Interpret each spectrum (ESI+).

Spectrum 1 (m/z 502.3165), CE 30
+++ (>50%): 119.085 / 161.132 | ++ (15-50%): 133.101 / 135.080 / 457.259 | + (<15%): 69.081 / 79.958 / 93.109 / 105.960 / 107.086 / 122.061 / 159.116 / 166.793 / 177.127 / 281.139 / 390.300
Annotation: Composition C29H44NO6+; not identified further. Estimated probability 0.96.
Peaks:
457.259 C27H37O6+ (C2H7N lost)
281.139 C15H21O5+
177.127 C12H17O+
161.132 C12H17+
159.116 C12H15+
135.080 C9H11O+
133.101 C10H13+
119.085 C9H11+
107.086 C8H11+

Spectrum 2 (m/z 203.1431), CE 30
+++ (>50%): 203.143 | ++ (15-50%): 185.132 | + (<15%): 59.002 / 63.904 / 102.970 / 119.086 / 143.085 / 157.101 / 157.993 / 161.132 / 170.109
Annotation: Composition C14H19O+; not identified further. Estimated probability 1.00.
Peaks:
203.143 C14H19O+ precursor
185.132 C14H17+ (H2O lost)
170.109 C13H14+•
157.101 C12H13+ (C2H6O lost)
143.085 C11H11+ (C3H8O lost)
119.086 C9H11+ (C5H8O lost)

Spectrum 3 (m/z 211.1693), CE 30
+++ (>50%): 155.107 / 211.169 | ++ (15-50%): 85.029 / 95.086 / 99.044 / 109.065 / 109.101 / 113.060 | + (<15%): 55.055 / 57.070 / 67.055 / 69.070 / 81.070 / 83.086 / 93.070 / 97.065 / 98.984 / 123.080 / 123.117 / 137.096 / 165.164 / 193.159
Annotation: Likely formula C13H22O2 ([M+H]+, ion C13H23O2+). Estimated probability 0.97.
Peaks:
211.169 C13H23O2+ precursor
193.159 C13H21O+ (H2O lost)
155.107 C9H15O2+ (C4H8 lost)
137.096 C9H13O+ (C4H10O lost)
123.117 C9H15+ (C4H8O2 lost)
123.080 C8H11O+ (C5H12O lost)
113.060 C6H9O2+ (C7H14 lost)
109.101 C8H13+
109.065 C7H9O+
99.044 C5H7O2+
95.086 C7H11+
93.070 C7H9+
85.029 C4H5O2+
83.086 C6H11+
81.070 C6H9+
69.070 C5H9+
67.055 C5H7+
57.070 C4H9+
55.055 C4H7+

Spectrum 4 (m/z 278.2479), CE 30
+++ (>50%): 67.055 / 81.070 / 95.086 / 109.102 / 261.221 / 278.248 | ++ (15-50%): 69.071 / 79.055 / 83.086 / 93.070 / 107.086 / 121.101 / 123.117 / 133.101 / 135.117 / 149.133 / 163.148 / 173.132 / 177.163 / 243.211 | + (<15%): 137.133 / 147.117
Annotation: Composition C18H32NO+; not identified further. Estimated probability 0.96.
Peaks:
278.248 C18H32NO+ precursor
261.221 C18H29O+ (NH3 lost)
243.211 C18H27+ (H2O + NH3 lost)
177.163 C13H21+
163.148 C12H19+
149.133 C11H17+
147.117 C11H15+
137.133 C10H17+
135.117 C10H15+
133.101 C10H13+
123.117 C9H15+
121.101 C9H13+
109.102 C8H13+
107.086 C8H11+
95.086 C7H11+
93.070 C7H9+
83.086 C6H11+
81.070 C6H9+
79.055 C6H7+
69.071 C5H9+
67.055 C5H7+

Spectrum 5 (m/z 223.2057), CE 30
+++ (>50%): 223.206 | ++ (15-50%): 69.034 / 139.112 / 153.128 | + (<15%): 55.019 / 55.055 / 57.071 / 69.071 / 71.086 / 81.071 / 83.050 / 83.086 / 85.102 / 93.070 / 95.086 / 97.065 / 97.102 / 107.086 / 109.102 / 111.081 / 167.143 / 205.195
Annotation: Likely formula C15H26O ([M+H]+, ion C15H27O+). Estimated probability 0.94.
Peaks:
223.206 C15H27O+ precursor
205.195 C15H25+ (H2O lost)
167.143 C11H19O+ (C4H8 lost)
153.128 C10H17O+ (C5H10 lost)
139.112 C9H15O+ (C6H12 lost)
111.081 C7H11O+
109.102 C8H13+
107.086 C8H11+
97.102 C7H13+
97.065 C6H9O+
95.086 C7H11+
93.070 C7H9+
85.102 C6H13+
83.086 C6H11+
83.050 C5H7O+
81.071 C6H9+
71.086 C5H11+
69.071 C5H9+
69.034 C4H5O+
57.071 C4H9+
55.055 C4H7+
55.019 C3H3O+

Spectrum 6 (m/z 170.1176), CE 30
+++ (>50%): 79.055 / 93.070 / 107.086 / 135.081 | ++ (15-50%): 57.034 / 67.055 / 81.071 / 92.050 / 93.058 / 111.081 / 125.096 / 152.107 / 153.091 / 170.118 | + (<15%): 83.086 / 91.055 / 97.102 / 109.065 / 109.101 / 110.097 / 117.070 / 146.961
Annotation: Composition C9H16NO2+; not identified further. Estimated probability 1.00.
Peaks:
170.118 C9H16NO2+ precursor
153.091 C9H13O2+ (NH3 lost)
152.107 C9H14NO+ (H2O lost)
135.081 C9H11O+ (H2O + NH3 lost)
125.096 C8H13O+ (CH3NO lost)
117.070 C9H9+ (2 H2O + NH3 lost)
111.081 C7H11O+ (C2H5NO lost)
110.097 C7H12N+ (C2H4O2 lost)
109.101 C8H13+ (CH3NO2 lost)
109.065 C7H9O+ (C2H7NO lost)
107.086 C8H11+ (CH5NO2 lost)
97.102 C7H13+ (C2H3NO2 lost)
93.070 C7H9+ (C2H7NO2 lost)
93.058 C6H7N+•
92.050 C6H6N+ (C3H10O2 lost)
91.055 C7H7+ (C2H9NO2 lost)
83.086 C6H11+ (C3H5NO2 lost)
81.071 C6H9+ (C3H7NO2 lost)
79.055 C6H7+ (C3H9NO2 lost)
67.055 C5H7+
57.034 C3H5O+

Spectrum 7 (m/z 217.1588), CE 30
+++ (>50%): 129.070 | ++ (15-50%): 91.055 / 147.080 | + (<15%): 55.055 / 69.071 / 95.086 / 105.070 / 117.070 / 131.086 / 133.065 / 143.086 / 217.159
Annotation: Composition C15H21O+; not identified further. Estimated probability 1.00.
Peaks:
217.159 C15H21O+ precursor
147.080 C10H11O+ (C5H10 lost)
143.086 C11H11+ (C4H10O lost)
131.086 C10H11+ (C5H10O lost)
129.070 C10H9+ (C5H12O lost)
117.070 C9H9+
91.055 C7H7+
55.055 C4H7+

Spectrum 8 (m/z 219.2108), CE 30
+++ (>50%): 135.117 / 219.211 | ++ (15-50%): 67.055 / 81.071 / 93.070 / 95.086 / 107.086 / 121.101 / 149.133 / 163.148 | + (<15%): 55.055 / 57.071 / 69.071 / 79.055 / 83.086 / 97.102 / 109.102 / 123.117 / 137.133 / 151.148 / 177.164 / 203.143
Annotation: Composition C16H27+; not identified further. Estimated probability 1.00.
Peaks:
219.211 C16H27+ precursor
177.164 C13H21+ (C3H6 lost)
163.148 C12H19+ (C4H8 lost)
151.148 C11H19+ (C5H8 lost)
149.133 C11H17+ (C5H10 lost)
137.133 C10H17+ (C6H10 lost)
135.117 C10H15+ (C6H12 lost)
123.117 C9H15+ (C7H12 lost)
121.101 C9H13+ (C7H14 lost)
109.102 C8H13+
107.086 C8H11+
97.102 C7H13+
95.086 C7H11+
93.070 C7H9+
83.086 C6H11+
81.071 C6H9+
79.055 C6H7+
69.071 C5H9+
67.055 C5H7+
57.071 C4H9+
55.055 C4H7+
